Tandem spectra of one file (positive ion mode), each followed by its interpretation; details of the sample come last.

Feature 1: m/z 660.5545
203.1802=6 (C15H23+)
269.2263=9 (C20H29+)
287.2368=15 (C20H31O+)
313.2727=5 (C19H37O3+)
339.2897=81 (C21H39O3+)
341.3054=12 (C21H41O3+)
361.2734=16 (C23H37O3+)
625.5157=35 (C41H69O4+ loss of H2O + NH3)
643.5298=44 (C41H71O5+ loss of NH3)
660.5553=100 (C41H74NO5+ precursor)
Fragments are those of a diacylglycerol. Mass fits DG 18:1_20:4, C41H70O5, as [M+NH4]+. Chain lengths come from the fragments; sn-positions and double-bond positions are open. It comes off at 458 s.

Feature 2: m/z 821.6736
184.0734=15 (C5H15NO4P+)
734.5685=100 (C40H81NO8P+ loss of C5H13N)
The ion is C45H94N2O8P+. Estimated probability 0.97. It comes off at 403 s.

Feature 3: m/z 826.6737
264.2681=13 (C18H34N+)
616.6003=5 (C41H78NO2+)
628.5988=36
646.6107=38 (C42H80NO3+)
664.6214=3
685.5540=5
767.4957=21
783.5258=11
808.6639=100 (C48H90NO8+ loss of H2O)
826.6736=38 (C48H92NO9+ precursor)
Ion C48H92NO9+, likely [M+H]+ of C48H91NO9; structure open. Estimated probability 0.97. It comes off at 462 s.

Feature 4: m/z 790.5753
125.0001=6 (C2H6O4P+)
184.0729=100 (C5H15NO4P+)
185.0756=51
186.0775=24
788.0951=14
Lipid: PC O-38:7 (C46H80NO7P, [M+H]+). It comes off at 443 s.

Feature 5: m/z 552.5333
252.2696=25 (C17H34N+)
264.2690=100 (C18H34N+)
270.2799=6 (C17H36NO+)
282.2803=35 (C18H36NO+)
504.5144=12 (C34H66NO+ loss of CH4O2)
516.5143=36 (C35H66NO+ loss of 2 H2O)
534.5243=91 (C35H68NO2+ loss of H2O)
552.5349=26 (C35H70NO3+ precursor)
ceramide; Cer 18:1;O2/17:0; C35H69NO3; [M+H]+. It comes off at 425 s.

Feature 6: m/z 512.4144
89.0607=6 (C4H9O2+)
121.1043=2
133.0871=12 (C6H13O3+)
177.1107=6
327.2007=53 (C14H31O8+)
495.3687=3
495.3872=4 (C26H55O8+ loss of NH3)
495.3966=8
495.4073=2
512.4173=100 (C26H58NO8+ precursor)
Ion C26H58NO8+, likely [M+NH4]+ of C26H54O8; structure open. Estimated probability 0.95. It comes off at 473 s.
Chance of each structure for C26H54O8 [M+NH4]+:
Dodecylheptaglycol, CCCCCCCCCCCCOCCOCCOCCOCCOCCOCCOCCO 0.14
CCCCCCCCCCC(C)OCCOCCOCCOCCOCCOCCOCCO (in silico) 0.07
CCCCCCCC(CCCC)OCCOCCOCCOCCOCCOCCOCCO 0.06
none of these 0.73

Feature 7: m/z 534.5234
252.2694=12 (C17H34N+)
264.2695=99 (C18H34N+)
282.2809=18 (C18H36NO+)
504.5151=5 (C34H66NO+ loss of CH2O)
516.5143=15 (C35H66NO+ loss of H2O)
534.5244=100 (C35H68NO2+ precursor)
The ion is C35H68NO2+. Likely class: Sphingolipids. Estimated probability 1.00. It comes off at 424 s.

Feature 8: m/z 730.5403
131.0855=2
184.0750=2
293.2268=4 (C22H29+)
311.2383=6 (C22H31O+)
385.2740=59 (C25H37O3+)
550.5571=3
568.5633=5
695.5025=18 (C47H67O4+ loss of H2O + NH3)
713.5133=13 (C47H69O5+ loss of NH3)
730.5414=100 (C47H72NO5+ precursor)
Fragments are those of a diacylglycerol. Mass fits DG 22:6_22:6, C47H68O5, as [M+NH4]+. Chain lengths come from the fragments; sn-positions and double-bond positions are open. It comes off at 417 s.

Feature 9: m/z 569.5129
313.2730=42 (C19H37O3+)
551.4434=4
551.5060=100 (C35H67O4+ loss of H2O)
552.5426=5
569.5172=8 (C35H69O5+ precursor)
Tentative composition C35H69O5+. It comes off at 473 s.

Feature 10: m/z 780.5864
294.3157=3
307.3001=3 (C21H39O+)
389.3053=74 (C25H41O3+)
392.2931=42
512.3126=7 (C27H47NO6P+)
639.5719=28 (C43H75O3+)
762.5784=4 (C45H81NO6P+ loss of H2O)
780.5889=100 (C45H83NO7P+ precursor)
The ion is C45H83NO7P+. Likely class: Glycerophospholipids. Estimated probability 1.00. It comes off at 463 s.

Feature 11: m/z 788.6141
86.0975=1 (C5H12N+)
124.9999=3 (C2H6O4P+)
184.0723=27 (C5H15NO4P+)
184.8580=2
184.9640=2
185.0655=2
185.1678=2
524.3701=2 (C26H55NO7P+)
786.0982=7
788.6122=100 (C44H87NO8P+ precursor)
[M+H]+ of PC 36:1, C44H86NO8P (rule-based lipid annotation). It comes off at 443 s.

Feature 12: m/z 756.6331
264.2681=27 (C18H34N+)
292.3005=5 (C20H38N+)
558.5609=12 (C38H72NO+)
576.5687=44 (C38H74NO2+)
594.5828=7 (C38H76NO3+)
613.5526=6 (C41H73O3+)
614.5577=14
615.5588=89 (C37H75O6+)
697.4734=4
738.6231=100 (C44H84NO7+ loss of H2O)
Ion C44H86NO8+, likely [M+H]+ of C44H85NO8; structure open. Likely class: Sphingolipids. Estimated probability 0.96. It comes off at 440 s.

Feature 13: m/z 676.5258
266.2850=3 (C18H36N+)
279.2687=3
285.2422=11 (C17H33O3+)
313.2741=65 (C19H37O3+)
364.2613=33
392.2919=7 (C20H43NO4P+)
436.2836=4
535.5070=19
658.5126=2
676.5272=100 (C37H75NO7P+ precursor)
Level 3: C37H74NO7P | [M+H]+ | PE O-32:1 or isomer. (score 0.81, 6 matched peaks). It comes off at 425 s.

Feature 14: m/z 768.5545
184.0730=4 (C5H15NO4P+)
341.3051=11 (C21H41O3+)
627.5323=100 (C41H71O4+)
768.5549=72 (C43H79NO8P+ precursor)
The ion is C43H79NO8P+. Estimated probability 0.99. It comes off at 412 s.

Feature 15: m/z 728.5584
292.3003=2
339.2897=64 (C21H39O3+)
390.2766=37
462.2961=4 (C23H45NO6P+)
587.5385=23 (C39H71O3+)
710.5440=3
728.5578=100 (C41H79NO7P+ precursor)
Ion C41H79NO7P+, likely [M+H]+ of C41H78NO7P; structure open. Estimated probability 1.00. It comes off at 432 s.

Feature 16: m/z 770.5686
184.0727=22 (C5H15NO4P+)
341.3032=4
629.5480=100 (C41H73O4+)
The ion is C43H81NO8P+. Estimated probability 1.00. It comes off at 436 s.

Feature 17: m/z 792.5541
341.3042=9 (C21H41O3+)
354.2787=7
651.5302=100
652.6069=12 (C44H78NO2+)
653.0076=13
653.2152=8
653.3964=12
653.5888=8 (C44H77O3+)
653.8043=7
792.5485=39 (C45H79NO8P+ precursor)
Lipid: PE 40:6 (C45H78NO8P, [M+H]+). Sum composition; the individual chains are not resolved. It comes off at 413 s.

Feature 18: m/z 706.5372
184.0730=21 (C5H15NO4P+)
203.1776=1
361.2761=3 (C23H37O3+)
385.2681=2
564.5337=2 (C36H70NO3+)
565.5272=13
671.5048=2 (C38H72O7P+ loss of H2O + NH3)
689.5226=2
704.3187=1
706.5391=100 (C38H77NO8P+ precursor)
Fragments are those of a phosphatidylcholine. Mass fits PC 30:0, C38H76NO8P, as [M+H]+. Only the total of carbons and double bonds is known. It comes off at 425 s.

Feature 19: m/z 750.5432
184.0740=7 (C5H15NO4P+)
185.0772=2
359.2574=16 (C23H35O3+)
361.2737=3 (C23H37O3+)
387.2911=2 (C25H39O3+)
390.2761=3 (C20H41NO4P+)
392.2917=10 (C20H43NO4P+)
482.2656=1 (C25H41NO6P+)
609.5209=10
750.5541=100
The ion is C43H77NO7P+. Likely class: Glycerophospholipids. Estimated probability 1.00. It comes off at 420 s.

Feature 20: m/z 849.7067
184.0731=13 (C5H15NO4P+)
762.6008=100 (C42H85NO8P+ loss of C5H13N)
791.6231=9 (C43H88N2O8P+ loss of C4H10)
849.6965=6 (C47H98N2O8P+ precursor)
The ion is C47H98N2O8P+. Estimated probability 0.96. It comes off at 444 s.

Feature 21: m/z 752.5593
361.2731=32 (C23H37O3+)
363.2887=4 (C23H39O3+)
364.2603=6 (C18H39NO4P+)
389.3048=16 (C25H41O3+)
390.2769=3
392.2918=22 (C20H43NO4P+)
484.2804=3 (C25H43NO6P+)
611.5372=18 (C41H71O3+)
734.5435=3 (C43H77NO6P+ loss of H2O)
752.5558=100 (C43H79NO7P+ precursor)
[M+H]+ of PE O-38:5, C43H78NO7P. Estimated probability 0.96. It comes off at 430 s.

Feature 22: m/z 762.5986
86.0975=2 (C5H12N+)
124.9995=4 (C2H6O4P+)
184.0720=30 (C9H12O4+•)
184.8578=3
184.9682=1
185.0637=3
185.1671=2
524.3691=3 (C26H55NO7P+)
760.1669=7
762.5953=100 (C42H85NO8P+ precursor)
Lipid: PC 34:0 (C42H84NO8P, [M+H]+). Only the total of carbons and double bonds is known. Co-elutes with scan 20, which gives this ion as a fragment: possibly formed in the source. It comes off at 442 s.

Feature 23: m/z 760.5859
86.0983=1
125.0005=4 (C2H6O4P+)
184.0734=31 (C5H15NO4P+)
184.8582=2
184.9632=2
185.0659=1
185.1688=2
496.3392=2 (C24H51NO7P+)
758.1596=6
760.5812=100 (C42H83NO8P+ precursor)
Lipid: PC 34:1 (C42H82NO8P, [M+H]+). It comes off at 410 s.

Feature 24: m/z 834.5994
86.0981=1
125.0003=3 (C2H6O4P+)
184.0731=23 (C5H15NO4P+)
184.8587=2
184.9660=1
185.0653=1
185.1688=1
524.3711=2
831.9374=7
834.5978=100 (C48H85NO8P+ precursor)
Fragments are those of a phosphatidylcholine. Mass fits PC 40:6, C48H84NO8P, as [M+H]+. It comes off at 408 s.

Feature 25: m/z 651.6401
264.2686=35 (C18H34N+)
282.2776=4 (C18H36NO+)
516.5096=5
534.5232=100 (C35H68NO2+)
552.5341=33 (C35H70NO3+ loss of C6H13N)
651.6413=22 (C41H83N2O3+ precursor)
[M+NH4]+ of Cer 41:2;O2, C41H79NO3. Estimated probability 0.91. It comes off at 430 s.

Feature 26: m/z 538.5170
252.2677=10 (C17H34N+)
264.2686=93 (C18H34N+)
282.2789=13 (C18H36NO+)
490.4977=4
502.4978=12 (C34H64NO+ loss of 2 H2O)
520.5089=100 (C34H66NO2+ loss of H2O)
538.5198=20 (C34H68NO3+ precursor)
Level 3: Cer 18:1;O2/16:0 | C34H67NO3 | [M+H]+. It comes off at 406 s.

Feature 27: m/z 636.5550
271.2438=5 (C20H31+)
289.2526=18 (C20H33O+)
313.2747=69 (C19H37O3+)
345.2772=3
363.2886=64 (C23H39O3+)
601.5184=98 (C39H69O4+ loss of H2O + NH3)
619.5285=44 (C39H71O5+ loss of NH3)
636.5515=100 (C39H74NO5+ precursor)
Fragments are those of a diacylglycerol. Mass fits DG 16:0_20:3, C39H70O5, as [M+NH4]+. It comes off at 465 s.

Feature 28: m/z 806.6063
184.0733=6 (C5H15NO4P+)
387.2888=2 (C25H39O3+)
392.2908=7 (C20H43NO4P+)
415.3201=13 (C27H43O3+)
420.3205=1
538.3290=1 (C29H49NO6P+)
665.5838=12
748.6182=3
788.5908=1 (C47H83NO6P+ loss of H2O)
806.6074=100 (C47H85NO7P+ precursor)
The ion is C47H85NO7P+. Likely class: Glycerophospholipids. Estimated probability 0.98. It comes off at 471 s.

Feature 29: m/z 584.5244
311.2564=51 (C19H35O3+)
313.2739=61 (C19H37O3+)
549.4874=100 (C35H65O4+ loss of H2O + NH3)
567.4946=7 (C35H67O5+ loss of NH3)
584.5233=37 (C35H70NO5+ precursor)
Level 3: DG 16:0_16:1 | C35H66O5 | [M+NH4]+. It comes off at 448 s.

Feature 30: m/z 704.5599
294.3159=4 (C20H40N+)
307.2996=5 (C21H39O+)
313.2737=85 (C19H37O3+)
392.2922=54 (C20H43NO4P+)
436.2821=6 (C21H43NO6P+)
563.5385=29 (C37H71O3+)
686.5457=4 (C39H77NO6P+ loss of H2O)
704.5570=100 (C39H79NO7P+ precursor)
Ion C39H79NO7P+, likely [M+H]+ of C39H78NO7P; structure open. Estimated probability 1.00. It comes off at 460 s.

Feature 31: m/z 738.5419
184.0736=3 (C5H15NO4P+)
185.0766=1
186.0777=1 (C8H12NO4+)
361.2738=18 (C23H37O3+)
378.2765=12 (C19H41NO4P+)
484.2843=2 (C25H43NO6P+)
597.5250=7 (C40H69O3+)
623.5042=3
720.5375=1 (C42H75NO6P+ loss of H2O)
738.5461=100 (C42H77NO7P+ precursor)
The ion is C42H77NO7P+. Estimated probability 1.00. It comes off at 423 s.

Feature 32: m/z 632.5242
201.1649=8 (C15H21+)
257.2437=6
267.2123=8 (C20H27+)
285.2219=17 (C20H29O+)
311.2565=20 (C19H35O3+)
313.2735=75 (C19H37O3+)
359.2591=14 (C23H35O3+)
597.4904=18 (C39H65O4+ loss of H2O + NH3)
615.4978=40 (C39H67O5+ loss of NH3)
632.5259=100 (C39H70NO5+ precursor)
diacylglycerol; DG 16:0_20:5; C39H66O5; [M+NH4]+. It comes off at 425 s.

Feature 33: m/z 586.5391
313.2739=100 (C19H37O3+)
551.5022=86 (C35H67O4+ loss of H2O + NH3)
569.5121=7 (C35H69O5+ loss of NH3)
586.5387=22 (C35H72NO5+ precursor)
DG 16:0_16:0, C35H68O5, [M+NH4]+; diacylglycerol by its class-specific fragments. It comes off at 471 s.

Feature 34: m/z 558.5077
285.2433=23 (C17H33O3+)
313.2757=31 (C19H37O3+)
523.4714=100 (C33H63O4+ loss of H2O + NH3)
541.4984=5
558.5094=19 (C33H68NO5+ precursor)
Level 3: DG 14:0_16:0 | C33H64O5 | [M+NH4]+. The spectrum gives chain length, not branching or attachment site. It comes off at 442 s.

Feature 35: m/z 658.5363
267.2096=4 (C20H27+)
293.2236=6
311.2359=9 (C22H31O+)
313.2735=71 (C19H37O3+)
337.2740=10 (C21H37O3+)
339.2902=23 (C21H39O3+)
385.2754=10 (C25H37O3+)
623.5062=19 (C41H67O4+ loss of H2O + NH3)
641.5119=25 (C41H69O5+ loss of NH3)
658.5365=100 (C41H72NO5+ precursor)
Fragments are those of a diacylglycerol. Mass fits DG 16:0_22:6, C41H68O5, as [M+NH4]+. Chain lengths come from the fragments; sn-positions and double-bond positions are open. It comes off at 434 s.

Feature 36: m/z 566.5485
252.2688=12 (C17H34N+)
264.2686=91 (C18H34N+)
282.2794=18 (C18H36NO+)
284.2938=3
518.5286=6 (C35H68NO+ loss of CH4O2)
530.5282=19 (C36H68NO+ loss of 2 H2O)
548.5388=100 (C36H70NO2+ loss of H2O)
566.5502=26 (C36H72NO3+ precursor)
Level 3: Cer 18:1;O2/18:0 | C36H71NO3 | [M+H]+. Double-bond positions are not determined. It comes off at 442 s.

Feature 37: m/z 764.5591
125.0001=4
184.0736=100 (C5H15NO4P+)
185.0765=40
186.0778=18
623.5032=4
762.1611=9
[M+H]+ of PC O-36:6, C44H78NO7P (rule-based lipid annotation). Only the total of carbons and double bonds is known. It comes off at 445 s.

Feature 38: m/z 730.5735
294.3159=2 (C20H40N+)
307.3000=3 (C21H39O+)
339.2902=57 (C21H39O3+)
367.3224=2
392.2930=32
462.2987=4 (C23H45NO6P+)
589.5547=18 (C39H73O3+)
712.5636=3 (C41H79NO6P+ loss of H2O)
730.5737=100 (C41H81NO7P+ precursor)
Ion C41H81NO7P+, likely [M+H]+ of C41H80NO7P; structure open. Estimated probability 1.00. It comes off at 466 s.

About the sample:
Sample origin: Mus musculus
Study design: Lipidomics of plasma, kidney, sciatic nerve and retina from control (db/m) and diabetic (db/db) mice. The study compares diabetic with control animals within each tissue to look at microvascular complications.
Health: control
Enos background: +/+
Genotype: db/m
Material: retina
Data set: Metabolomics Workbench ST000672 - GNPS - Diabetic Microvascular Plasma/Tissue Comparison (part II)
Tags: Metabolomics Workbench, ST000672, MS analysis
